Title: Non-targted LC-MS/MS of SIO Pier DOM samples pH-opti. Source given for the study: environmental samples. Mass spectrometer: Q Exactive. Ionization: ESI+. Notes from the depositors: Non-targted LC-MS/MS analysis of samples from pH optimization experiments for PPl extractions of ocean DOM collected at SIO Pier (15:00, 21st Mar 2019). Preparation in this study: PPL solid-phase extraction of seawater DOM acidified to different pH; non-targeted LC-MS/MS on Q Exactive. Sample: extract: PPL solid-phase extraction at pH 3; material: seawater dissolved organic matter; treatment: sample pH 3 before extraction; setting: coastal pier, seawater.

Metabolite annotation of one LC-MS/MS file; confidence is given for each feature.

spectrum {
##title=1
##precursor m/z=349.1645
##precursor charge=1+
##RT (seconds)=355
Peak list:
81.070 21 = C6H9+
105.070 17 = C8H9+
133.101 16 = C10H13+
136.075 21
157.101 24 = C12H13+ loss of C7H12O6
171.117 18 = C13H15+ loss of C6H10O6
173.096 20 = C12H13O+ loss of C7H12O5
183.116 17 = C14H15+ loss of C5H10O6
187.112 17 = C13H15O+ loss of C6H10O5
197.133 20 = C15H17+ loss of C4H8O6
201.090 17 = C13H13O2+ loss of C6H12O4
225.128 23 = C16H17O+ loss of C3H8O5
229.122 17 = C15H17O2+ loss of C4H8O4
239.143 18 = C17H19O+ loss of C2H6O5
243.137 31 = C16H19O2+ loss of C3H6O4
257.153 30 = C17H21O2+ loss of C2H4O4
267.138 29 = C18H19O2+ loss of CH6O4
271.133 21 = C17H19O3+ loss of C2H6O3
285.113 18
285.148 55 = C18H21O3+ loss of CH2O2 + H2O
289.143 18 = C17H21O4+ loss of C2H4O2
303.159 49 = C18H23O4+ loss of CH2O2
313.143 44 = C19H21O4+ loss of 2 H2O
313.179 18
331.117 18
331.154 84 = C19H23O5+ loss of H2O
331.191 21
349.165 100 = C19H25O6+ (precursor)
}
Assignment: Composition C19H25O6+; not identified further. Confidence 1.00.

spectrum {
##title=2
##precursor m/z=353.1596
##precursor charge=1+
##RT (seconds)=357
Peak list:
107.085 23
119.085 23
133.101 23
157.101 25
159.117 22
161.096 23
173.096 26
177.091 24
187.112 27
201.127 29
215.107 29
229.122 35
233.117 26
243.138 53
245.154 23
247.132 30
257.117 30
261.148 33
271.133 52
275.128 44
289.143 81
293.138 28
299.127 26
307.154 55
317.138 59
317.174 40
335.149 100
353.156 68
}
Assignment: Unassigned.

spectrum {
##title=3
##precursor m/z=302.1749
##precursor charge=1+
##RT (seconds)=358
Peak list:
95.049 1
107.049 8 = C7H7O+ loss of C11H17NO2
133.065 2
135.080 100 = C9H11O+ loss of C9H13NO2
168.102 2
241.123 2
255.138 1
261.110 2
267.138 12 = C18H19O2+ loss of H2O + NH3
302.175 79 = C18H24NO3+ (precursor)
}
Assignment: Composition C18H24NO3+; not identified further. Confidence 1.00.

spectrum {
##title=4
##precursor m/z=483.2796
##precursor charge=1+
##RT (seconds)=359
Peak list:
83.086 9 = C6H11+
89.060 9 = C4H9O2+
93.070 2
95.049 2
95.085 3
99.044 4
109.065 3
111.080 6 = C7H11O+
119.086 2
121.065 2
123.080 2
133.086 5 = C6H13O3+
135.080 2
137.096 2
139.075 2
145.101 2
151.075 2
157.086 3
165.090 2
175.096 2
183.102 8 = C10H15O3+
201.112 100 = C10H17O4+
245.138 15 = C12H21O5+
289.164 12 = C14H25O6+ loss of C8H18O5
333.192 4
341.137 2
401.195 2
419.172 2
}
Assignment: Ion C22H43O11+, likely [M+H]+ of C22H42O11; structure open. Confidence 0.93.

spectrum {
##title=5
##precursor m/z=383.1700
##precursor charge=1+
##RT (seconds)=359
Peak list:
109.065 33 = C7H9O+
119.085 32 = C9H11+
135.080 38 = C9H11O+
145.101 36 = C11H13+
171.116 33 = C13H15+
173.095 36 = C12H13O+
187.112 38 = C13H15O+ loss of C6H12O7
203.106 37 = C13H15O2+ loss of C6H12O6
217.122 40 = C14H17O2+ loss of C5H10O6
231.137 34 = C15H19O2+ loss of C4H8O6
241.122 38 = C16H17O2+ loss of C3H10O6
245.116 40 = C15H17O3+ loss of C4H10O5
255.138 47 = C17H19O2+ loss of C2H8O6
259.133 51 = C16H19O3+ loss of C3H8O5
273.148 68 = C17H21O3+ loss of C2H6O5
287.128 53 = C17H19O4+ loss of C2H8O4
291.159 37 = C17H23O4+ loss of C2H4O4
301.143 97 = C18H21O4+ loss of CH6O4
301.180 34
305.138 48 = C17H21O5+ loss of C2H6O3
319.154 93 = C18H23O5+ loss of CH2O2 + H2O
329.138 43 = C19H21O5+ loss of 3 H2O
337.165 44 = C18H25O6+ loss of CH2O2
339.264 41
347.149 95 = C19H23O6+ loss of 2 H2O
347.186 35
365.159 100 = C19H25O7+ loss of H2O
383.168 32 = C19H27O8+ (precursor)
}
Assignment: Ion C19H27O8+, likely [M+H]+ of C19H26O8; structure open. Confidence 0.95.

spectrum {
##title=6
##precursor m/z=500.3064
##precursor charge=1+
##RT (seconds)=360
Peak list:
83.086 5 = C6H11+
89.060 9 = C4H9O2+
93.070 1
95.085 2
99.044 2
111.080 3
121.065 1
133.086 6 = C6H13O3+
139.075 1
157.086 2
175.097 1
177.112 1
183.102 6 = C10H15O3+
201.112 100 = C10H17O4+
215.127 1
227.128 1
245.138 16 = C12H21O5+
289.164 14
333.190 6
377.217 4
421.242 2
465.269 12 = C22H41O10+ loss of H2O + NH3
483.279 1
500.302 2 = C22H46NO11+ (precursor)
}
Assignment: Ion C22H46NO11+, likely [M+NH4]+ of C22H42O11; structure open. Confidence 0.97.

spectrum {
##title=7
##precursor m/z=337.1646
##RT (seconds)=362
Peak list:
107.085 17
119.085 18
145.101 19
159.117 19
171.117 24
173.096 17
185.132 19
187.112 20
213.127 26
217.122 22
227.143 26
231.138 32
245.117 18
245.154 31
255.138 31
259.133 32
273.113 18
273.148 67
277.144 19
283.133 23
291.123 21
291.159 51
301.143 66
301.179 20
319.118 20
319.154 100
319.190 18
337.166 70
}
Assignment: No annotation.

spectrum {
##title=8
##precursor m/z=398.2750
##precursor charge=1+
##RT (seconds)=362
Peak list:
79.054 4
81.070 5 = C6H9+
83.086 5 = C6H11+
89.060 25 = C4H9O2+
97.101 23 = C7H13+
99.044 6 = C5H7O2+
103.039 2
107.085 8 = C8H11+
125.096 40 = C8H13O+
131.070 9 = C6H11O3+
133.086 15 = C6H13O3+
143.107 7 = C8H15O2+
169.122 100 = C10H17O2+
177.112 2
187.133 17 = C10H19O3+
231.159 12
275.186 13
317.138 3
317.174 3
319.212 3
335.149 3
345.132 2
357.130 2
363.142 4
363.182 3
363.237 35 = C18H35O7+ loss of H2O + NH3
381.152 3
381.247 5 = C18H37O8+ loss of NH3
}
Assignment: Ion C18H40NO8+, likely [M+NH4]+ of C18H36O8; structure open. Confidence 0.99.

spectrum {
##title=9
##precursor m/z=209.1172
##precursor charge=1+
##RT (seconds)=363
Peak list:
81.070 6 = C6H9+ loss of C6H8O3
84.960 9
93.070 7 = C7H9+ loss of C5H8O3
105.070 5 = C8H9+ loss of C4H8O3
107.085 27 = C8H11+ loss of C4H6O3
109.065 33 = C7H9O+ loss of C5H8O2
111.044 9 = C6H7O2+ loss of C6H10O
121.101 25 = C9H13+ loss of C3H4O3
123.080 100 = C8H11O+ loss of C4H6O2
125.096 10 = C8H13O+ loss of C4H4O2
131.085 8 = C10H11+ loss of C2H6O3
135.044 12 = C8H7O2+ loss of C4H10O
135.080 8 = C9H11O+ loss of C3H6O2
139.039 9 = C7H7O3+ loss of C5H10
139.112 92 = C9H15O+ loss of C3H2O2
145.101 9 = C11H13+ loss of CH2O2 + H2O
149.096 47 = C10H13O+ loss of C2H4O2
151.075 53 = C9H11O2+ loss of C3H6O
153.055 10 = C8H9O3+ loss of C4H8
153.091 22 = C9H13O2+ loss of C3H4O
163.112 16 = C11H15O+ loss of CH2O2
167.107 41 = C10H15O2+ loss of C2H2O
168.138 7
173.096 6 = C12H13O+ loss of 2 H2O
173.132 6
191.107 31 = C12H15O2+ loss of H2O
191.143 29
209.117 38 = C12H17O3+ (precursor)
}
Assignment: Composition C12H17O3+; not identified further. Confidence 1.00.

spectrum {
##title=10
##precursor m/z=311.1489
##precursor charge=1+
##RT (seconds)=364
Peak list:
101.060 30 = C5H9O2+
107.085 25 = C8H11+
119.085 29 = C9H11+ loss of C7H12O6
121.101 26 = C9H13+ loss of C7H10O6
123.080 40 = C8H11O+ loss of C8H12O5
133.101 23 = C10H13+ loss of C6H10O6
145.101 23 = C11H13+ loss of C5H10O6
147.117 25 = C11H15+ loss of C5H8O6
159.117 37 = C12H15+ loss of C4H8O6
173.132 30 = C13H17+ loss of C3H6O6
175.112 24 = C12H15O+ loss of C4H8O5
187.112 32 = C13H15O+ loss of C3H8O5
191.107 30 = C12H15O2+ loss of C4H8O4
201.127 27 = C14H17O+ loss of C2H6O5
205.122 45 = C13H17O2+ loss of C3H6O4
209.117 29 = C12H17O3+ loss of C4H6O3
215.107 32 = C14H15O2+ loss of C2H8O4
219.138 44 = C14H19O2+ loss of C2H4O4
229.122 38 = C15H17O2+ loss of CH6O4
233.117 49 = C14H17O3+ loss of C2H6O3
237.112 28 = C13H17O4+ loss of C3H6O2
247.133 76 = C15H19O3+ loss of CH2O2 + H2O
247.169 24
251.126 30
265.143 46 = C15H21O4+ loss of CH2O2
275.128 55 = C16H19O4+ loss of 2 H2O
293.138 100 = C16H21O5+ loss of H2O
311.147 64 = C16H23O6+ (precursor)
}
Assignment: Ion C16H23O6+, likely [M+H]+ of C16H22O6; structure open. Confidence 0.94.

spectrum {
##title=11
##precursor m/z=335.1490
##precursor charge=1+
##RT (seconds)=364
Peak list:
107.085 19 = C8H11+
119.085 20 = C9H11+
133.101 18 = C10H13+
145.101 18 = C11H13+ loss of C7H10O6
157.101 24 = C12H13+ loss of C6H10O6
159.117 26 = C12H15+ loss of C6H8O6
171.116 20 = C13H15+ loss of C5H8O6
173.096 18 = C12H13O+ loss of C6H10O5
183.116 20 = C14H15+ loss of C4H8O6
185.133 17 = C14H17+ loss of C4H6O6
187.112 20 = C13H15O+ loss of C5H8O5
201.127 18 = C14H17O+ loss of C4H6O5
211.112 17 = C15H15O+ loss of C3H8O5
215.107 18 = C14H15O2+ loss of C4H8O4
225.127 21 = C16H17O+ loss of C2H6O5
229.122 28 = C15H17O2+ loss of C3H6O4
243.138 34 = C16H19O2+ loss of C2H4O4
257.117 20 = C16H17O3+ loss of C2H6O3
271.133 45 = C17H19O3+ loss of CH2O2 + H2O
271.169 26
273.148 24 = C17H21O3+ loss of CH2O3
275.128 18 = C16H19O4+ loss of C2H4O2
289.143 46 = C17H21O4+ loss of CH2O2
299.128 42 = C18H19O4+ loss of 2 H2O
299.164 35
317.139 72 = C18H21O5+ loss of H2O
317.175 45
335.148 100 = C18H23O6+ (precursor)
}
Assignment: Composition C18H23O6+; not identified further. Confidence 1.00.

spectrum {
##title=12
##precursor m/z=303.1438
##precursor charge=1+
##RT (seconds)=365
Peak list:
95.085 4 = C7H11+
97.065 17 = C6H9O+
99.044 8 = C5H7O2+
105.070 4 = C8H9+ loss of C6H14O7
109.065 4 = C7H9O+ loss of C7H14O6
109.101 6 = C8H13+ loss of C6H10O7
111.080 5 = C7H11O+ loss of C7H12O6
123.044 8 = C7H7O2+ loss of C7H16O5
137.060 6 = C8H9O2+ loss of C6H14O5
137.096 4 = C9H13O+ loss of C5H10O6
139.075 5 = C8H11O2+ loss of C6H12O5
141.054 90 = C7H9O3+ loss of C7H14O4
157.102 6 = C12H13+ loss of C2H10O7
159.065 37 = C7H11O4+ loss of C7H12O3
161.097 4 = C11H13O+ loss of C3H10O6
165.054 6 = C9H9O3+ loss of C5H14O4
171.117 4 = C13H15+ loss of CH8O7
183.065 8 = C9H11O4+ loss of C5H12O3
187.060 76 = C8H11O5+ loss of C6H12O2
197.118 18 = C11H17O3+ loss of C3H6O4
197.133 4
211.059 5
215.125 5
225.110 9
239.126 11
243.122 100 = C12H19O5+ loss of C2H4O2
257.136 22
285.130 10
}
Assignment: Ion C14H23O7+, likely [M+H]+ of C14H22O7; structure open. Confidence 0.76.

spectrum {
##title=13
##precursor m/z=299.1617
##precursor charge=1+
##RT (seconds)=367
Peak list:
83.086 31 = C6H11+
98.984 17 = H4O4P+
101.096 46 = C6H13O+ loss of C6H15O5P
107.086 2
109.065 2
113.060 2
119.085 2
121.101 2
125.000 6
133.101 2
142.123 4
143.010 17 = C2H8O5P+ loss of C10H20O
147.117 2
161.096 2
175.112 3
189.127 3
193.122 2
199.073 100 = C6H16O5P+ loss of C6H12O
203.106 2
207.138 2
217.122 3
221.117 3
235.133 5
243.099 2 = C8H20O6P+ loss of C4H8
253.142 2
263.127 4
281.139 4
299.162 38 = C12H28O6P+ (precursor)
}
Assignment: Formula C12H27O6P, ion [M+H]+. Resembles Bis(2-butoxyethyl) hydrogen phosphate (CCCCOCCOP(=O)(O)OCCOCCCC) but not peak for peak; possibly an isomer.

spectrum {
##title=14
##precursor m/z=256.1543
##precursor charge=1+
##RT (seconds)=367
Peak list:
85.028 24 = C4H5O2+ loss of C9H17NO2
93.070 4
95.085 14 = C7H11+ loss of C6H11NO4
97.065 12 = C6H9O+ loss of C7H13NO3
107.085 12 = C8H11+ loss of C5H11NO4
109.065 6 = C7H9O+ loss of C6H13NO3
109.101 5 = C8H13+ loss of C5H9NO4
111.044 7 = C6H7O2+ loss of C7H15NO2
111.080 3
113.096 5 = C7H13O+ loss of C6H9NO3
121.065 8 = C8H9O+ loss of C5H13NO3
125.096 40 = C8H13O+ loss of C5H9NO3
135.080 4
137.096 34 = C9H13O+ loss of C4H9NO3
139.075 17 = C8H11O2+ loss of C5H11NO2
151.112 5 = C10H15O+ loss of C3H7NO3
153.091 12 = C9H13O2+ loss of C4H9NO2
155.106 11 = C9H15O2+ loss of C4H7NO2
161.096 13 = C11H13O+ loss of C2H9NO3
163.075 14 = C10H11O2+ loss of C3H11NO2
175.112 4
179.107 27 = C11H15O2+ loss of C2H7NO2
181.086 10 = C10H13O3+ loss of C3H9NO
193.122 8 = C12H17O2+ loss of CH5NO2
197.117 21 = C11H17O3+ loss of C2H5NO
203.107 12 = C13H15O2+ loss of 2 H2O + NH3
221.117 47 = C13H17O3+ loss of H2O + NH3
239.128 100 = C13H19O4+ loss of NH3
}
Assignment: Composition C13H22NO4+; not identified further. Confidence 1.00.

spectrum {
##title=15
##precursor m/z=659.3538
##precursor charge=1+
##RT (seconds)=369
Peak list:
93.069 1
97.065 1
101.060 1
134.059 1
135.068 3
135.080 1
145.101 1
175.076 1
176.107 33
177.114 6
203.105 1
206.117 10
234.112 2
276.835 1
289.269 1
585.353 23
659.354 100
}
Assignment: Unknown.

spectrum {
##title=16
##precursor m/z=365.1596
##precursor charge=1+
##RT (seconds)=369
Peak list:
107.085 16 = C8H11+
109.065 14 = C7H9O+
119.085 14 = C9H11+
159.117 15 = C12H15+
161.096 14 = C11H13O+
171.116 16 = C13H15+ loss of C6H10O7
173.096 15 = C12H13O+ loss of C7H12O6
199.111 15 = C14H15O+ loss of C5H10O6
213.127 16 = C15H17O+ loss of C4H8O6
215.127 100 = C11H19O4+ loss of C8H6O3
241.122 21 = C16H17O2+ loss of C3H8O5
255.138 25 = C17H19O2+ loss of C2H6O5
257.154 15 = C17H21O2+ loss of C2H4O5
259.132 15 = C16H19O3+ loss of C3H6O4
259.155 20
273.148 22 = C17H21O3+ loss of C2H4O4
283.133 22 = C18H19O3+ loss of CH6O4
283.169 19
287.128 19 = C17H19O4+ loss of C2H6O3
301.144 39 = C18H21O4+ loss of CH2O2 + H2O
301.180 17
305.138 14 = C17H21O5+ loss of C2H4O2
319.154 30 = C18H23O5+ loss of CH2O2
329.138 38 = C19H21O5+ loss of 2 H2O
329.175 30
347.149 44 = C19H23O6+ loss of H2O
347.186 27
365.160 50 = C19H25O7+ (precursor)
}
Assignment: Composition C19H25O7+; not identified further. Confidence 1.00.

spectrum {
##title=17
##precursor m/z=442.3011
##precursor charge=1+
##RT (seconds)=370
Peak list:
79.054 3
81.070 5 = C6H9+
83.049 2
83.086 4 = C6H11+
87.044 2
89.060 28 = C4H9O2+
95.085 2
97.101 20 = C7H13+
99.044 6 = C5H7O2+
101.060 2
103.039 3
107.085 6 = C8H11+
125.096 37 = C8H13O+
133.086 17 = C6H13O3+
143.106 9 = C8H15O2+
169.122 100 = C10H17O2+
177.112 5 = C8H17O4+
185.117 2
187.133 14 = C10H19O3+
231.159 17 = C12H23O4+
275.185 8
319.211 7
363.238 3
401.157 2
407.177 2
407.263 33 = C20H39O8+ loss of H2O + NH3
425.274 6 = C20H41O9+ loss of NH3
442.299 3 = C20H44NO9+ (precursor)
}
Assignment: Ion C20H44NO9+, likely [M+NH4]+ of C20H40O9; structure open. Confidence 0.99.

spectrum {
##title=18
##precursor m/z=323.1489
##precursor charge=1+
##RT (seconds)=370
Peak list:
107.085 23 = C8H11+
109.065 27 = C7H9O+
119.085 28 = C9H11+
133.101 24 = C10H13+ loss of C7H10O6
145.101 25 = C11H13+ loss of C6H10O6
157.101 26 = C12H13+ loss of C5H10O6
159.117 30 = C12H15+ loss of C5H8O6
161.096 22 = C11H13O+ loss of C6H10O5
171.117 27 = C13H15+ loss of C4H8O6
175.112 26 = C12H15O+ loss of C5H8O5
185.132 24 = C14H17+ loss of C3H6O6
189.091 25 = C12H13O2+ loss of C5H10O4
199.112 24 = C14H15O+ loss of C3H8O5
203.106 26 = C13H15O2+ loss of C4H8O4
213.127 25 = C15H17O+ loss of C2H6O5
217.122 42 = C14H17O2+ loss of C3H6O4
231.137 43 = C15H19O2+ loss of C2H4O4
235.132 24 = C14H19O3+ loss of C3H4O3
241.122 29 = C16H17O2+ loss of CH6O4
245.117 30 = C15H17O3+ loss of C2H6O3
259.133 71 = C16H19O3+ loss of CH2O2 + H2O
259.169 35
277.143 50 = C16H21O4+ loss of CH2O2
287.128 43 = C17H19O4+ loss of 2 H2O
287.164 39
305.138 100 = C17H21O5+ loss of H2O
305.174 64
323.148 81 = C17H23O6+ (precursor)
}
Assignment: Composition C17H23O6+; not identified further. Confidence 1.00.

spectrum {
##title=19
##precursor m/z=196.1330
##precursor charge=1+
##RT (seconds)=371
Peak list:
89.060 1
95.085 2
105.070 2
107.085 3
108.081 1
109.101 3
113.964 20
122.096 2
131.974 9
133.065 2
136.075 1
150.091 9 = C9H12NO+ loss of C2H6O
150.127 3
152.107 2
153.049 1
154.990 5
155.106 2
163.099 1
178.122 100 = C11H16NO+ loss of H2O
196.133 92 = C11H18NO2+ (precursor)
}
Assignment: Composition C11H18NO2+; not identified further. Confidence 1.00.

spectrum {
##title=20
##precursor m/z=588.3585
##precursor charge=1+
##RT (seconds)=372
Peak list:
83.086 6 = C6H11+
87.044 2
89.060 16 = C4H9O2+
93.070 2
95.085 1
99.044 2
111.080 5 = C7H11O+
133.086 11 = C6H13O3+
139.075 1
157.086 2
175.096 2
177.112 3
183.101 6 = C10H15O3+
201.112 100 = C10H17O4+
227.127 2
245.138 17 = C12H21O5+
289.164 15 = C14H25O6+
333.191 7
377.217 3
421.244 1
465.268 1
553.321 7 = C26H49O12+ loss of H2O + NH3
571.331 1
}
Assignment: Ion C26H54NO13+, likely [M+NH4]+ of C26H50O13; structure open. Confidence 0.99.
Candidates for C26H50O13 [M+NH4]+, with the chance of each: O=C(CCCCCCC(=O)OCCOCCOCCOCCOCCO)OCCOCCOCCOCCO (in silico), p=19%; none of these, p=81%
